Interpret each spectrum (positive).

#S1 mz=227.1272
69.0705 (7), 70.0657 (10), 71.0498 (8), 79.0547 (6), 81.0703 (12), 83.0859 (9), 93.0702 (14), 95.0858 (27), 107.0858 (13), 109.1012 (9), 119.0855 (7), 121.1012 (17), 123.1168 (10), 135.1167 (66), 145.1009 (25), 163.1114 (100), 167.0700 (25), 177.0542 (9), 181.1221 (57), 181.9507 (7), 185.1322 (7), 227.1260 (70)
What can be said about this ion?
No annotation. RT = 11.2 min

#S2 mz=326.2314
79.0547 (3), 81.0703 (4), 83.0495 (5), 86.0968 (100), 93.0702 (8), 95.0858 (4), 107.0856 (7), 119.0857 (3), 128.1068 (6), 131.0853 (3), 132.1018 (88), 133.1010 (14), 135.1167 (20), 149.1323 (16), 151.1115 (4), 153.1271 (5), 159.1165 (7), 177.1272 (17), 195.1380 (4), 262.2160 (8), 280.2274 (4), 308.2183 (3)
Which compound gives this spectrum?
Likely formula C18H31NO4 ([M+H]+, ion C18H32NO4+). Class: Carboxylic acids and derivatives. Estimated probability 0.70. RT = 11.2 min.
Ranked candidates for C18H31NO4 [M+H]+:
N-<9,10-dihydrojasmonoyl>-(S)-isoleucine, CCCCCC1C(=O)CCC1CC(=O)NC(C(=O)O)C(C)CC: 0.21
other: 0.79
Fragment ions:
81.0703 C6H9+
83.0495 C5H7O+
86.0968 C5H12N+
93.0702 C7H9+
95.0858 C7H11+
107.0856 C8H11+
128.1068 C7H14NO+
132.1018 C6H14NO2+
133.1010 C10H13+
135.1167 C10H15+
149.1323 C11H17+
151.1115 C10H15O+
153.1271 C10H17O+
159.1165 C12H15+
177.1272 C12H17O+
195.1380 C12H19O2+
262.2160 C17H28NO+
280.2274 C17H30NO2+

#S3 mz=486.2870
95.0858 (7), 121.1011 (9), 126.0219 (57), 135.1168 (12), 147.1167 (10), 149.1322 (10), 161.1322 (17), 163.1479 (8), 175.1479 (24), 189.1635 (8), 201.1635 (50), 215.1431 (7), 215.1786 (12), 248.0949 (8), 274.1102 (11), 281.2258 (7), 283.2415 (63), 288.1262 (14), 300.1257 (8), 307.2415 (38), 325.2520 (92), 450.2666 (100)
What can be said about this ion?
Level 2: C25H43NO6S | [M+H]+ | CC(CC(=O)NCCS(=O)(=O)O)C1CCC2C3C(O)CC4CC(O)CCC4(C)C3CCC12C. RT = 11.2 min.
Fragment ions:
121.1011 C9H13+
126.0219 C2H8NO3S+
135.1168 C10H15+
147.1167 C11H15+
149.1322 C11H17+
161.1322 C12H17+
163.1479 C12H19+
175.1479 C13H19+
189.1635 C14H21+
201.1635 C15H21+
215.1431 C15H19O+
215.1786 C16H23+
274.1102 C12H20NO4S+
283.2415 C21H31+
288.1262 C13H22NO4S+
300.1257 C14H22NO4S+
307.2415 C23H31+
325.2520 C23H33O+
450.2666 C25H40NO4S+

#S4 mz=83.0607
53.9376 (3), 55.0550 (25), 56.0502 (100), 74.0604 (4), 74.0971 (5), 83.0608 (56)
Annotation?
Not annotated. RT = 11.2 min

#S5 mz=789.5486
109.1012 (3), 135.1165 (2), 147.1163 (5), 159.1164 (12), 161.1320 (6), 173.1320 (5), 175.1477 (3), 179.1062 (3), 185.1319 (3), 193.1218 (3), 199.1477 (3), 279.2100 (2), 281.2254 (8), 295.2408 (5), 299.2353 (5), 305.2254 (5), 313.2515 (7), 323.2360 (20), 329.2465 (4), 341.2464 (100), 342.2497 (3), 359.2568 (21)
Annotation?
Ion formula C46H77O10+; adduct and structure open. Class: Steroids and steroid derivatives. Estimated probability 0.96. RT = 11.2 min.
Ranked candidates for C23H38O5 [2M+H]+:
Norcholic acid, CC(CC(=O)O)C1CCC2C3C(O)CC4CC(O)CCC4(C)C3CC(O)C12C: 0.30
Noravicholic acid, CC(CC(=O)O)C1C(O)CC2C3C(O)CC4CC(O)CCC4(C)C3CCC21C: 0.16
other: 0.54
Fragment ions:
147.1163 C11H15+
159.1164 C12H15+
161.1320 C12H17+
173.1320 C13H17+
281.2254 C21H29+
305.2254 C23H29+
313.2515 C22H33O+
323.2360 C23H31O+
329.2465 C22H33O2+
341.2464 C23H33O2+
359.2568 C23H35O3+

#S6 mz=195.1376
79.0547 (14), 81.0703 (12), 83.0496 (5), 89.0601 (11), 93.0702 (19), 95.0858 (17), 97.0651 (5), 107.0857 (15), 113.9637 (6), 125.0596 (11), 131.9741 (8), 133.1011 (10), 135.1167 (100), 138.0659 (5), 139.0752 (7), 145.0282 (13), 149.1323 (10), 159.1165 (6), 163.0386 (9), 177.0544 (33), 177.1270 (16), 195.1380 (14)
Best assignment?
Ion formula C12H19O2+; adduct and structure open. Estimated probability 1.00. RT = 11.2 min.
Fragment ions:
79.0547 C6H7+
81.0703 C6H9+
83.0496 C5H7O+
93.0702 C7H9+
95.0858 C7H11+
97.0651 C6H9O+
107.0857 C8H11+
125.0596 C7H9O2+
133.1011 C10H13+
135.1167 C10H15+
139.0752 C8H11O2+
149.1323 C11H17+
159.1165 C12H15+
177.1270 C12H17O+
195.1380 C12H19O2+ precursor

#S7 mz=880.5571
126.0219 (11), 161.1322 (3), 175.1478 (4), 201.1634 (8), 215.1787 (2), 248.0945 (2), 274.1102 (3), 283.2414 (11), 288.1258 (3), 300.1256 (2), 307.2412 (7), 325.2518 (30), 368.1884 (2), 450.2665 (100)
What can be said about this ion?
No confident match or formula. RT = 11.2 min

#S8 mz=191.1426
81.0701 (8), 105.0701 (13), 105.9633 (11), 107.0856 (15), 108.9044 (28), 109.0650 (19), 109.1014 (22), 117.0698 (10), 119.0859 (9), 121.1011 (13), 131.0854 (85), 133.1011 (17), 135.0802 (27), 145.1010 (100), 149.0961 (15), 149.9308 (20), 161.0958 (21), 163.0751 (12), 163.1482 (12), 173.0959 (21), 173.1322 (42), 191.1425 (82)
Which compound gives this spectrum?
Ion formula C13H19O+; adduct and structure open. Estimated probability 1.00. RT = 11.2 min.
Fragment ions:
81.0701 C6H9+
105.0701 C8H9+
107.0856 C8H11+
109.0650 C7H9O+
109.1014 C8H13+
117.0698 C9H9+
119.0859 C9H11+
121.1011 C9H13+
131.0854 C10H11+
133.1011 C10H13+
135.0802 C9H11O+
145.1010 C11H13+
149.0961 C10H13O+
161.0958 C11H13O+
163.1482 C12H19+
173.1322 C13H17+
191.1425 C13H19O+ precursor

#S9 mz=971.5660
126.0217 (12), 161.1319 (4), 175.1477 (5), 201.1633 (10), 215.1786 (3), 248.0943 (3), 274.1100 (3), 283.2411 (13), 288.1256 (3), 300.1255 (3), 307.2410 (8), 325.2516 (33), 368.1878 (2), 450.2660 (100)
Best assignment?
Ion formula C50H87N2O12S2+; adduct and structure open. Class: Steroids and steroid derivatives. Estimated probability 0.99. RT = 11.2 min.
Ranked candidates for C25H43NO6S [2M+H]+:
CC(CC(=O)NCCS(=O)(=O)O)C1CCC2C3C(O)CC4CC(O)CCC4(C)C3CCC12C: 0.30
CC(CC(=O)NCCS(=O)(=O)O)C1CCC2C1C(C)CC1C2C(O)CC2CC(O)CCC21C: 0.09
other: 0.61
Fragment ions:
126.0217 C2H8NO3S+
175.1477 C13H19+
201.1633 C15H21+
283.2411 C21H31+
325.2516 C23H33O+
450.2660 C25H40NO4S+

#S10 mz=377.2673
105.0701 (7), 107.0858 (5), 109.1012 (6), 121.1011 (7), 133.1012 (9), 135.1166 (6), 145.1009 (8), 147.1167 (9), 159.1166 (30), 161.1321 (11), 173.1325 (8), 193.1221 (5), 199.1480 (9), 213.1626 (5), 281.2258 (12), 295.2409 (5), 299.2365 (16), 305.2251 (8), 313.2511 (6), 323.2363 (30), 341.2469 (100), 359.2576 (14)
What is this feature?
Ion formula C23H37O4+; adduct and structure open. Class: Steroids and steroid derivatives. Estimated probability 1.00. RT = 11.2 min.
Fragment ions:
105.0701 C8H9+
107.0858 C8H11+
109.1012 C8H13+
121.1011 C9H13+
133.1012 C10H13+
135.1166 C10H15+
145.1009 C11H13+
147.1167 C11H15+
159.1166 C12H15+
161.1321 C12H17+
173.1325 C13H17+
193.1221 C12H17O2+
199.1480 C15H19+
281.2258 C21H29+
295.2409 C22H31+
299.2365 C21H31O+
323.2363 C23H31O+
341.2469 C23H33O2+
359.2576 C23H35O3+

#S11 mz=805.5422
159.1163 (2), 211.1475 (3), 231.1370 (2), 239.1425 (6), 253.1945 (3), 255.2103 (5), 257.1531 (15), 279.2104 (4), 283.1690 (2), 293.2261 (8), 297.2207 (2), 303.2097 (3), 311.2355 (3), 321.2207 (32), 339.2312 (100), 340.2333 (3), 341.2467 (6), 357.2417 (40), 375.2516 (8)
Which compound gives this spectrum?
Unknown. RT = 11.2 min

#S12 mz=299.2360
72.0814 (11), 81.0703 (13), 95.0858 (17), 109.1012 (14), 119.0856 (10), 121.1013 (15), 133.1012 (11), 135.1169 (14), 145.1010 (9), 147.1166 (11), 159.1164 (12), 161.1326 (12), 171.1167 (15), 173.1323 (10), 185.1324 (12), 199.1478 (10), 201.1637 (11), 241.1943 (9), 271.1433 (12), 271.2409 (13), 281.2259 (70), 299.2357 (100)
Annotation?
Ion formula C21H31O+; adduct and structure open. Estimated probability 1.00. RT = 11.2 min.
Fragment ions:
81.0703 C6H9+
95.0858 C7H11+
109.1012 C8H13+
119.0856 C9H11+
121.1013 C9H13+
133.1012 C10H13+
135.1169 C10H15+
145.1010 C11H13+
147.1166 C11H15+
159.1164 C12H15+
161.1326 C12H17+
171.1167 C13H15+
173.1323 C13H17+
185.1324 C14H17+
199.1478 C15H19+
201.1637 C15H21+
241.1943 C18H25+
271.2409 C20H31+
281.2259 C21H29+
299.2357 C21H31O+ precursor

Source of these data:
Organism or sample type: Mus musculus
Study design: Study of the effect of hyperoside (hyperin) on lipid metabolism in high-fat diet fed mice, using a multi-omics strategy including metabolomics, transcriptomics and gut flora analysis.
Treatment: high-fat diet
Dataset: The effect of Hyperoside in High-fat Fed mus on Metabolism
